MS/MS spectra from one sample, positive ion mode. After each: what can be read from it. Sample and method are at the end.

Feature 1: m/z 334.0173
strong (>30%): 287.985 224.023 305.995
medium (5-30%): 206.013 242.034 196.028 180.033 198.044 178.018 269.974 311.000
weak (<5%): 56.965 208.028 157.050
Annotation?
No annotation. Observed at 71 s.

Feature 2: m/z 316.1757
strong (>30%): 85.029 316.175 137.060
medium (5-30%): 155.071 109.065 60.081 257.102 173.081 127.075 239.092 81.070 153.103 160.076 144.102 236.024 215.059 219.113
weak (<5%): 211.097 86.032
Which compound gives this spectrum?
Lipid: CAR 8:2;O2 (C15H25NO6, [M+H]+). Observed at 74 s.
Peaks:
- 60.081: C3H10N+
- 81.070: C6H9+
- 85.029: C4H5O2+
- 109.065: C7H9O+
- 127.075: C7H11O2+
- 137.060: C8H9O2+
- 144.102: C7H14NO2+
- 155.071: C8H11O3+
- 160.076: C10H10NO+
- 173.081: C8H13O4+
- 211.097: C11H15O4+
- 239.092: C12H15O5+ (C3H11NO lost)
- 257.102: C12H17O6+ (C3H9N lost)
- 316.175: C15H26NO6+ precursor

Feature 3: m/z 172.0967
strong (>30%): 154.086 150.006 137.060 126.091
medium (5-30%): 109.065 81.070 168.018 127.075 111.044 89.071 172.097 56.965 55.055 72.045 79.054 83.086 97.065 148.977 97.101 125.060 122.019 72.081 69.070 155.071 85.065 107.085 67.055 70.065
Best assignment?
Ion formula C8H14NO3+; adduct and structure open. Observed at 74 s.
Peaks:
- 55.055: C4H7+
- 67.055: C5H7+
- 69.070: C5H9+
- 70.065: C4H8N+
- 72.045: C3H6NO+
- 72.081: C4H10N+
- 79.054: C6H7+ (C2H7NO3 lost)
- 81.070: C6H9+ (C2H5NO3 lost)
- 83.086: C6H11+ (C2H3NO3 lost)
- 85.065: C5H9O+ (C3H5NO2 lost)
- 97.065: C6H9O+ (C2H5NO2 lost)
- 97.101: C7H13+ (CHNO3 lost)
- 109.065: C7H9O+ (CH5NO2 lost)
- 111.044: C6H7O2+ (C2H7NO lost)
- 125.060: C7H9O2+ (CH5NO lost)
- 126.091: C7H12NO+ (CH2O2 lost)
- 127.075: C7H11O2+ (CH3NO lost)
- 137.060: C8H9O2+ (H2O + NH3 lost)
- 154.086: C8H12NO2+ (H2O lost)
- 155.071: C8H11O3+ (NH3 lost)
- 172.097: C8H14NO3+ precursor

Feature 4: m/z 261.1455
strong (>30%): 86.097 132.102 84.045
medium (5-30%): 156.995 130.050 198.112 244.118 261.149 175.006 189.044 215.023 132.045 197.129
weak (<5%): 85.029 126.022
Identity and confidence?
C11H20N2O5, [M+H]+: gamma-Glutamylleucine or an isomer (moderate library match). CC(C)CC(NC(=O)CCC(N)C(=O)O)C(=O)O. Compound class: Organic acids and derivatives > Carboxylic acids and derivatives. Observed at 64 s.
Peaks:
- 84.045: C4H6NO+
- 86.097: C5H12N+
- 130.050: C5H8NO3+
- 132.102: C6H14NO2+
- 198.112: C10H16NO3+ (CH5NO2 lost)
- 244.118: C11H18NO5+ (NH3 lost)

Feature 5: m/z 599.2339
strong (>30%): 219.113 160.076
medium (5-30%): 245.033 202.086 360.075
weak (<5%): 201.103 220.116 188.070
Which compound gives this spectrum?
Not annotated. Observed at 66 s.

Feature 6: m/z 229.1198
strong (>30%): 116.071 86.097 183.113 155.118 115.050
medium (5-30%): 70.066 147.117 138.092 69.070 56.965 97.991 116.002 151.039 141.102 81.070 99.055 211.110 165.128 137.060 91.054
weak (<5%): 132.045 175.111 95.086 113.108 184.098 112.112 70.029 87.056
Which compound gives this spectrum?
C10H17N2O4+; most likely C10H16N2O4 as [M+H]+. No structure assigned. Likely class: Carboxylic acids and derivatives. Observed at 73 s.
Peaks:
- 69.070: C5H9+
- 70.029: C3H4NO+
- 70.066: C4H8N+
- 81.070: C6H9+
- 86.097: C5H12N+
- 87.056: C3H7N2O+
- 91.054: C7H7+
- 95.086: C7H11+
- 99.055: C4H7N2O+
- 112.112: C7H14N+
- 113.108: C6H13N2+
- 115.050: C4H7N2O2+
- 116.071: C5H10NO2+
- 132.045: C8H6NO+ (C2H11NO3 lost)
- 137.060: C8H9O2+ (C2H8N2O2 lost)
- 138.092: C8H12NO+ (C2H5NO3 lost)
- 141.102: C7H13N2O+ (C3H4O3 lost)
- 151.039: C8H7O3+ (C2H10N2O lost)
- 155.118: C8H15N2O+ (C2H2O3 lost)
- 183.113: C9H15N2O2+ (CH2O2 lost)

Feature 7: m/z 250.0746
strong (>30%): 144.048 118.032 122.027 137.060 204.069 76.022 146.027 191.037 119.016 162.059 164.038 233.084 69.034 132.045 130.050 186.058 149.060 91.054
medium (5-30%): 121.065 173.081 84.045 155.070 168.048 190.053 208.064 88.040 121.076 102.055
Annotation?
C9H16NO5S+; most likely C9H15NO5S as [M+H]+. No structure assigned. Likely class: Carboxylic acids and derivatives. Observed at 74 s.
Peaks:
- 69.034: C4H5O+
- 76.022: C2H6NS+
- 84.045: C4H6NO+
- 88.040: C3H6NO2+
- 91.054: C7H7+
- 102.055: C4H8NO2+
- 118.032: C4H8NOS+
- 119.016: C4H7O2S+
- 121.065: C8H9O+
- 122.027: C3H8NO2S+
- 130.050: C5H8NO3+
- 132.045: C8H6NO+
- 137.060: C8H9O2+
- 144.048: C6H10NOS+
- 146.027: C5H8NO2S+
- 149.060: C9H9O2+
- 155.070: C8H11O3+ (CH5NO2S lost)
- 162.059: C6H12NO2S+ (C3H4O3 lost)
- 164.038: C5H10NO3S+ (C4H6O2 lost)
- 168.048: C8H10NOS+ (CH6O4 lost)
- 173.081: C8H13O4+ (CH3NOS lost)
- 186.058: C8H12NO2S+ (CH2O2 + H2O lost)
- 190.053: C7H12NO3S+ (C2H4O2 lost)
- 191.037: C7H11O4S+ (C2H5NO lost)
- 204.069: C8H14NO3S+ (CH2O2 lost)
- 208.064: C7H14NO4S+ (C2H2O lost)
Candidates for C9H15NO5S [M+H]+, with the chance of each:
- 3-[(2R)-2-acetamido-2-carboxyethyl]sulfanylbutanoic acid, CC(=O)NC(CSC(C)CC(=O)O)C(=O)O, p=35%
- CC(=O)NC(CSCC(C)C(=O)O)C(=O)O, p=11%
- something else, p=54%

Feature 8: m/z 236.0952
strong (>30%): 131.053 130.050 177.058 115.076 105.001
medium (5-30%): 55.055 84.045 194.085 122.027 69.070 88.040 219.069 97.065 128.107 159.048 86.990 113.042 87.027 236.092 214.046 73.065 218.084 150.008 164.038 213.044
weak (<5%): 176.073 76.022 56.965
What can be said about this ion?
C9H18NO4S+; most likely C9H17NO4S as [M+H]+. No structure assigned. Likely class: Carboxylic acids and derivatives. Observed at 69 s.
Peaks:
- 55.055: C4H7+
- 69.070: C5H9+
- 73.065: C4H9O+
- 76.022: C2H6NS+
- 84.045: C4H6NO+
- 86.990: C3H3OS+
- 87.027: C4H7S+
- 88.040: C3H6NO2+
- 97.065: C6H9O+
- 105.001: C3H5O2S+
- 113.042: C6H9S+
- 115.076: C6H11O2+
- 122.027: C3H8NO2S+
- 128.107: C7H14NO+
- 130.050: C5H8NO3+
- 131.053: C6H11OS+
- 159.048: C7H11O2S+ (C2H7NO2 lost)
- 164.038: C5H10NO3S+ (C4H8O lost)
- 177.058: C7H13O3S+ (C2H5NO lost)
- 194.085: C7H16NO3S+ (C2H2O lost)
- 218.084: C9H16NO3S+ (H2O lost)
- 219.069: C9H15O4S+ (NH3 lost)
Candidates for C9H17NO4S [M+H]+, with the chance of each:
- 2-acetamido-3-(4-hydroxybutan-2-ylsulfanyl)propanoic acid, CC(=O)NC(CSC(C)CCO)C(=O)O, p=12%
- CC(=O)NC(CSCC(C)CO)C(=O)O, p=5%
- something else, p=83%

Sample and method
Sample origin: Homo sapiens
Instrument: Q Exactive
Material: urine
Extract: methanol
Method: C18 positive ESI, Q Exactive
Clinical group: healthy
Title: Amerindians UrbanizationGradient
Tags: feces, urine, skin, urban
